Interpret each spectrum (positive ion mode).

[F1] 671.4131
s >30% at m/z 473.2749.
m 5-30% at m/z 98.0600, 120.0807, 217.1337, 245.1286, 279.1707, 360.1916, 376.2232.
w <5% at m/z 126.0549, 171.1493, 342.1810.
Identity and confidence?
C35H55N6O7+; most likely C35H54N6O7 as [M+H]+. No structure assigned. Retention 5.7 min.
Annotated peaks: 473.2749 = C25H37N4O5+ | 376.2232 = C20H30N3O4+ | 360.1916 = C19H26N3O4+ | 342.1810 = C19H24N3O3+ | 279.1707 = C15H23N2O3+ | 245.1286 = C14H17N2O2+ | 217.1337 = C13H17N2O+ | 126.0549 = C6H8NO2+ | 120.0807 = C8H10N+ | 98.0600 = C5H8NO+
Chance of each structure for C35H54N6O7 [M+H]+: CC(C)CC(NC(=O)C(Cc1ccccc1)NC(=O)C1CCCN1C(=O)C1CCCN1C(=O)C(NC(=O)C(N)C(C)C)C(C)C)C(=O)O, p=0.47 | CCC(C)C(NC(=O)C(Cc1ccccc1)NC(=O)C1CCCN1C(=O)C1CCCN1C(=O)C(NC(=O)C(N)C(C)C)C(C)C)C(=O)O (in silico), p=0.03 | other, p=0.50

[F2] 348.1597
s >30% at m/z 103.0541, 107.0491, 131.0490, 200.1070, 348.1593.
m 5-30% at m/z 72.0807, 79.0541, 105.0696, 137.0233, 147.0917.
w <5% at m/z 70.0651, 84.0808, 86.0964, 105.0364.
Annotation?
Precursor ion composition C22H22NO3+; no structure assigned. Retention 5.7 min.
Annotated peaks: 348.1593 = C22H22NO3+ precursor | 200.1070 = C13H14NO+ | 137.0233 = C7H5O3+ | 131.0490 = C9H7O+ | 107.0491 = C7H7O+ | 105.0696 = C8H9+ | 103.0541 = C8H7+ | 86.0964 = C5H12N+ | 84.0808 = C5H10N+ | 79.0541 = C6H7+ | 72.0807 = C4H10N+ | 70.0651 = C4H8N+

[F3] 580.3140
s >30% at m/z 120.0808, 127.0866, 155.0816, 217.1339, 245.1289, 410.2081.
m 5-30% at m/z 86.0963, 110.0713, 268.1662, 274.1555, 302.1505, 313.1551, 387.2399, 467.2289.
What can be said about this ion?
C31H42N5O6+; most likely C31H41N5O6 as [M+H]+. No structure assigned. Retention 5.7 min.
Annotated peaks: 467.2289 = C25H31N4O5+ | 410.2081 = C23H28N3O4+ | 387.2399 = C21H31N4O3+ | 313.1551 = C18H21N2O3+ | 302.1505 = C16H20N3O3+ | 274.1555 = C15H20N3O2+ | 268.1662 = C13H22N3O3+ | 245.1289 = C14H17N2O2+ | 217.1339 = C13H17N2O+ | 155.0816 = C7H11N2O2+ | 127.0866 = C6H11N2O+ | 120.0808 = C8H10N+ | 110.0713 = C5H8N3+ | 86.0963 = C5H12N+

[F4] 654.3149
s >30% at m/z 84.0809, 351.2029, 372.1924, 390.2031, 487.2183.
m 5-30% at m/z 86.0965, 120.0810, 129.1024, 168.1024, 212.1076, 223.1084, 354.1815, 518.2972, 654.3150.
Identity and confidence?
C33H44N5O9+; most likely C33H43N5O9 as [M+H]+. No structure assigned. Retention 5.7 min.
Annotated peaks: 654.3150 = C33H44N5O9+ precursor | 518.2972 = C26H40N5O6+ | 487.2183 = C24H31N4O7+ | 390.2031 = C20H28N3O5+ | 372.1924 = C20H26N3O4+ | 354.1815 = C20H24N3O3+ | 223.1084 = C11H15N2O3+ | 212.1076 = C14H14NO+ | 168.1024 = C9H14NO2+ | 129.1024 = C6H13N2O+ | 120.0810 = C8H10N+ | 86.0965 = C5H12N+ | 84.0809 = C5H10N+

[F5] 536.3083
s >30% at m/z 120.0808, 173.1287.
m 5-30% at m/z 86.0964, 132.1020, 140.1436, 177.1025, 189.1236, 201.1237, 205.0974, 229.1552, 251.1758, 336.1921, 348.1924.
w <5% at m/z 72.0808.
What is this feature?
C26H42N5O7+; most likely C26H41N5O7 as [M+H]+. No structure assigned. Retention 5.8 min.
Annotated peaks: 348.1924 = C18H26N3O4+ | 336.1921 = C17H26N3O4+ | 251.1758 = C14H23N2O2+ | 229.1552 = C11H21N2O3+ | 205.0974 = C11H13N2O2+ | 201.1237 = C9H17N2O3+ | 189.1236 = C8H17N2O3+ | 177.1025 = C10H13N2O+ | 173.1287 = C8H17N2O2+ | 140.1436 = C9H18N+ | 132.1020 = C6H14NO2+ | 120.0808 = C8H10N+ | 86.0964 = C5H12N+ | 72.0808 = C4H10N+

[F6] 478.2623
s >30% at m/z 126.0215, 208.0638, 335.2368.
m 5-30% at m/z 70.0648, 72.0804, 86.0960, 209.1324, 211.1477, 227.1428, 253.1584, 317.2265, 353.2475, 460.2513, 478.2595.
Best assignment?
Composition C26H40NO5S+; not identified further. Retention 5.8 min.
Annotated peaks: 478.2595 = C26H40NO5S+ precursor | 460.2513 = C26H38NO4S+ | 353.2475 = C24H33O2+ | 335.2368 = C24H31O+ | 317.2265 = C24H29+ | 253.1584 = C18H21O+ | 227.1428 = C16H19O+ | 211.1477 = C16H19+ | 209.1324 = C16H17+ | 208.0638 = C7H14NO4S+ | 126.0215 = C2H8NO3S+ | 86.0960 = C5H12N+ | 72.0804 = C4H10N+ | 70.0648 = C4H8N+

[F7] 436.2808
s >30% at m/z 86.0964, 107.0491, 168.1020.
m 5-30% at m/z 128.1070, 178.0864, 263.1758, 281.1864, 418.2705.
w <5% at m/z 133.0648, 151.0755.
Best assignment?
C23H38N3O5+; most likely C23H37N3O5 as [M+H]+. No structure assigned. Retention 5.8 min.
Annotated peaks: 418.2705 = C23H36N3O4+ | 281.1864 = C15H25N2O3+ | 263.1758 = C15H23N2O2+ | 178.0864 = C10H12NO2+ | 168.1020 = C9H14NO2+ | 133.0648 = C9H9O+ | 128.1070 = C7H14NO+ | 107.0491 = C7H7O+ | 86.0964 = C5H12N+

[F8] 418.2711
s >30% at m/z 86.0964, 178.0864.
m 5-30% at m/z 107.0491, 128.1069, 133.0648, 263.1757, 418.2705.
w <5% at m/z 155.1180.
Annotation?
Composition C23H36N3O4+; not identified further. Another ion of the same compound would help confirm this. Retention 5.8 min.
Annotated peaks: 418.2705 = C23H36N3O4+ precursor | 263.1757 = C15H23N2O2+ | 178.0864 = C10H12NO2+ | 133.0648 = C9H9O+ | 128.1069 = C7H14NO+ | 107.0491 = C7H7O+ | 86.0964 = C5H12N+

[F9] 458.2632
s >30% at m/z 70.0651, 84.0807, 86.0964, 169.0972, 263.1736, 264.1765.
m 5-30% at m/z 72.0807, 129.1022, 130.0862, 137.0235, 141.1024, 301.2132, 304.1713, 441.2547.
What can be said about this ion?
C23H37N3NaO5+; most likely C23H37N3O5 as [M+Na]+. No structure assigned. Another ion of the same compound would help confirm this. Retention 5.8 min.
Annotated peaks: 263.1736 = C13H24N2NaO2+ | 169.0972 = C8H13N2O2+ | 141.1024 = C7H13N2O+ | 137.0235 = C7H5O3+ | 130.0862 = C6H12NO2+ | 129.1022 = C6H13N2O+ | 86.0964 = C5H12N+ | 84.0807 = C5H10N+ | 72.0807 = C4H10N+ | 70.0651 = C4H8N+

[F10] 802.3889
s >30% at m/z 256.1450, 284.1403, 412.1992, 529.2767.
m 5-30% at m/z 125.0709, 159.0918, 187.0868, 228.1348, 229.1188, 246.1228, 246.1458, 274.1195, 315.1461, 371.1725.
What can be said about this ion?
C40H52N9O9+; most likely C40H51N9O9 as [M+H]+. No structure assigned. Retention 5.8 min.
Annotated peaks: 529.2767 = C26H37N6O6+ | 315.1461 = C16H19N4O3+ | 284.1403 = C16H18N3O2+ | 274.1195 = C14H16N3O3+ | 256.1450 = C15H18N3O+ | 229.1188 = C10H17N2O4+ | 228.1348 = C10H18N3O3+ | 187.0868 = C11H11N2O+ | 159.0918 = C10H11N2+ | 125.0709 = C6H9N2O+

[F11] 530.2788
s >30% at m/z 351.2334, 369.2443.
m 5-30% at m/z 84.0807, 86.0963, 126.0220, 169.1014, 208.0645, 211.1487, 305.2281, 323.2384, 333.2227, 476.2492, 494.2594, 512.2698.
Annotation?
C26H44NO8S+; most likely C26H43NO8S as [M+H]+. No structure assigned. Retention 5.8 min.
Annotated peaks: 512.2698 = C26H42NO7S+ | 351.2334 = C24H31O2+ | 333.2227 = C24H29O+ | 211.1487 = C16H19+ | 208.0645 = C7H14NO4S+ | 169.1014 = C13H13+ | 126.0220 = C2H8NO3S+ | 86.0963 = C5H12N+ | 84.0807 = C5H10N+

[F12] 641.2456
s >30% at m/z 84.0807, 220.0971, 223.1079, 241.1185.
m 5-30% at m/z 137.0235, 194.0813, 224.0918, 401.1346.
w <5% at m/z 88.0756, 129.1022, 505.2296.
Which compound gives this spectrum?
C31H37N4O11+; most likely C31H36N4O11 as [M+H]+. No structure assigned. Retention 5.8 min.
Annotated peaks: 505.2296 = C24H33N4O8+ | 401.1346 = C20H21N2O7+ | 241.1185 = C11H17N2O4+ | 224.0918 = C11H14NO4+ | 223.1079 = C11H15N2O3+ | 220.0971 = C12H14NO3+ | 194.0813 = C10H12NO3+ | 137.0235 = C7H5O3+ | 84.0807 = C5H10N+
Chance of each structure for C31H36N4O11 [M+H]+: O=C(NCCCCC(NC(=O)c1cccc(O)c1O)C(=O)NCCC(O)CNC(=O)c1cccc(O)c1O)c1cccc(O)c1O (in silico), p=0.09 | O=C(NCCCCC(NC(=O)c1cccc(O)c1O)C(=O)NCCC(CO)NC(=O)c1cccc(O)c1O)c1cccc(O)c1O (in silico), p=0.04 | other, p=0.87

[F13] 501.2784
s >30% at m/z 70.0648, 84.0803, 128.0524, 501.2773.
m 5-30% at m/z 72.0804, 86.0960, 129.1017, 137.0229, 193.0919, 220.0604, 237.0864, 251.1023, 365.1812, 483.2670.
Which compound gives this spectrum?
C28H41N2O4S+ fits the precursor and fragments; [M+H]+ of C28H40N2O4S. Structure not assigned. Retention 5.8 min.
Annotated peaks: 501.2773 = C28H41N2O4S+ precursor | 483.2670 = C28H39N2O3S+ | 365.1812 = C23H27NOS+• | 251.1023 = C12H15N2O4+ | 237.0864 = C11H13N2O4+ | 220.0604 = C11H10NO4+ | 193.0919 = C11H15NS+• | 137.0229 = C7H5O3+ | 129.1017 = C6H13N2O+ | 128.0524 = C6H10NS+ | 86.0960 = C5H12N+ | 84.0803 = C5H10N+ | 72.0804 = C4H10N+ | 70.0648 = C4H8N+

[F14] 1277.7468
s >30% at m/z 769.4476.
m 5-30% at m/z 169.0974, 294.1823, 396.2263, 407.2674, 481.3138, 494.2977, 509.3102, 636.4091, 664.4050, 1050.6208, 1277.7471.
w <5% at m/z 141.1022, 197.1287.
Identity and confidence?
No confident match or formula. Retention 5.8 min.

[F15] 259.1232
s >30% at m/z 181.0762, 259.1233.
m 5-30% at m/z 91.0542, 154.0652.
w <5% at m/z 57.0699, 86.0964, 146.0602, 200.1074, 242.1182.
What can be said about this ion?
C18H15N2+; most likely C18H14N2 as [M+H]+. No structure assigned. Retention 5.8 min.
Annotated peaks: 259.1233 = C18H15N2+ precursor | 181.0762 = C12H9N2+ | 154.0652 = C11H8N+ | 91.0542 = C7H7+
Chance of each structure for C18H14N2 [M+H]+: 1-benzyl-9H-pyrido[3,4-b]indole, c1ccc(Cc2nccc3c2[nH]c2ccccc23)cc1, p=0.16 | Marinoquinoline C, c1ccc(Cc2nc3ccccc3c3cc[nH]c23)cc1, p=0.07 | other, p=0.77

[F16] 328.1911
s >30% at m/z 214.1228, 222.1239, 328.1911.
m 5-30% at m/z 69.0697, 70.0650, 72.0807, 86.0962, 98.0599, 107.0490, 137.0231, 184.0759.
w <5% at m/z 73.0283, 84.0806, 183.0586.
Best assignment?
Composition C20H26NO3+; not identified further. Retention 5.9 min.
Annotated peaks: 328.1911 = C20H26NO3+ precursor | 214.1228 = C14H16NO+ | 184.0759 = C12H10NO+ | 137.0231 = C7H5O3+ | 107.0490 = C7H7O+ | 98.0599 = C5H8NO+ | 86.0962 = C5H12N+ | 84.0806 = C5H10N+ | 73.0283 = C3H5O2+ | 72.0807 = C4H10N+ | 70.0650 = C4H8N+ | 69.0697 = C5H9+

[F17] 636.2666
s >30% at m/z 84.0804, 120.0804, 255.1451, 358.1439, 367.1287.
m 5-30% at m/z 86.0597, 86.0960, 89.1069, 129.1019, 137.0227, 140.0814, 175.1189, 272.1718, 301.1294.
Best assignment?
Best formula C31H32F3N9O3 as [M+H]+; not identified further. Retention 5.9 min.
Annotated peaks: 301.1294 = C15H17N4O3+ | 272.1718 = C11H22N5O3+ | 255.1451 = C11H19N4O3+ | 175.1189 = C6H15N4O2+ | 140.0814 = C6H10N3O+ | 137.0227 = C7H5O3+ | 129.1019 = C6H13N2O+ | 120.0804 = C8H10N+ | 89.1069 = C4H13N2+ | 86.0960 = C5H12N+ | 86.0597 = C4H8NO+ | 84.0804 = C5H10N+

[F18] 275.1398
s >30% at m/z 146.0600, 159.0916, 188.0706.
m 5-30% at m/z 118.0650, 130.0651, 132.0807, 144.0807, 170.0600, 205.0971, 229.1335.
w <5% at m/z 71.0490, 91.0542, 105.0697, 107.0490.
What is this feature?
C15H19N2O3+; most likely C15H18N2O3 as [M+H]+. No structure assigned. Class: Carboxylic acids and derivatives. Retention 5.9 min.
Annotated peaks: 229.1335 = C14H17N2O+ | 205.0971 = C11H13N2O2+ | 188.0706 = C11H10NO2+ | 170.0600 = C11H8NO+ | 159.0916 = C10H11N2+ | 146.0600 = C9H8NO+ | 144.0807 = C10H10N+ | 132.0807 = C9H10N+ | 130.0651 = C9H8N+ | 118.0650 = C8H8N+ | 71.0490 = C4H7O+
Chance of each structure for C15H18N2O3 [M+H]+: C4:0 N-Acyl Tryptophan, CCCC(=O)NC(Cc1c[nH]c2ccccc12)C(=O)O (in silico), p=0.07 | 3-(1H-indol-3-yl)-2-(2-methylpropanamido)propanoic acid, CC(C)C(=O)NC(Cc1c[nH]c2ccccc12)C(=O)O, p=0.05 | other, p=0.88

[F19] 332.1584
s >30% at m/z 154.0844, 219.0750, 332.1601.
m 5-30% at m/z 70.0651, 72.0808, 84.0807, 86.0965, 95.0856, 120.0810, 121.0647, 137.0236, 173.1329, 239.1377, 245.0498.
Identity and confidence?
C15H23N3NaO4+; most likely C15H23N3O4 as [M+Na]+. No structure assigned. Retention 5.9 min.
Annotated peaks: 332.1601 = C15H23N3NaO4+ precursor | 239.1377 = C10H20N2NaO3+ | 219.0750 = C9H12N2NaO3+ | 173.1329 = C13H17+ | 154.0844 = C6H13NNaO2+ | 137.0236 = C7H5O3+ | 121.0647 = C8H9O+ | 120.0810 = C8H10N+ | 95.0856 = C7H11+ | 86.0965 = C5H12N+ | 84.0807 = C5H10N+ | 72.0808 = C4H10N+ | 70.0651 = C4H8N+

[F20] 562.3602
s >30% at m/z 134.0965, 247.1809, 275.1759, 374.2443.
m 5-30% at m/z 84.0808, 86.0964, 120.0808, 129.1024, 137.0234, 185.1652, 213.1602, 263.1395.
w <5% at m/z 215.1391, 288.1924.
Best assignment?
C29H48N5O6+; most likely C29H47N5O6 as [M+H]+. No structure assigned. Retention 5.9 min.
Annotated peaks: 374.2443 = C21H32N3O3+ | 288.1924 = C13H26N3O4+ | 275.1759 = C16H23N2O2+ | 263.1395 = C14H19N2O3+ | 247.1809 = C15H23N2O+ | 215.1391 = C10H19N2O3+ | 213.1602 = C11H21N2O2+ | 185.1652 = C10H21N2O+ | 137.0234 = C7H5O3+ | 134.0965 = C9H12N+ | 129.1024 = C6H13N2O+ | 120.0808 = C8H10N+ | 86.0964 = C5H12N+ | 84.0808 = C5H10N+

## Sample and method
Sample origin: Burkholderia
MS platform: Orbitrap ID-X
Extract: butanol
Method: Orbitrap ID-X LC-MS/MS
Medium: 2S4G
Study: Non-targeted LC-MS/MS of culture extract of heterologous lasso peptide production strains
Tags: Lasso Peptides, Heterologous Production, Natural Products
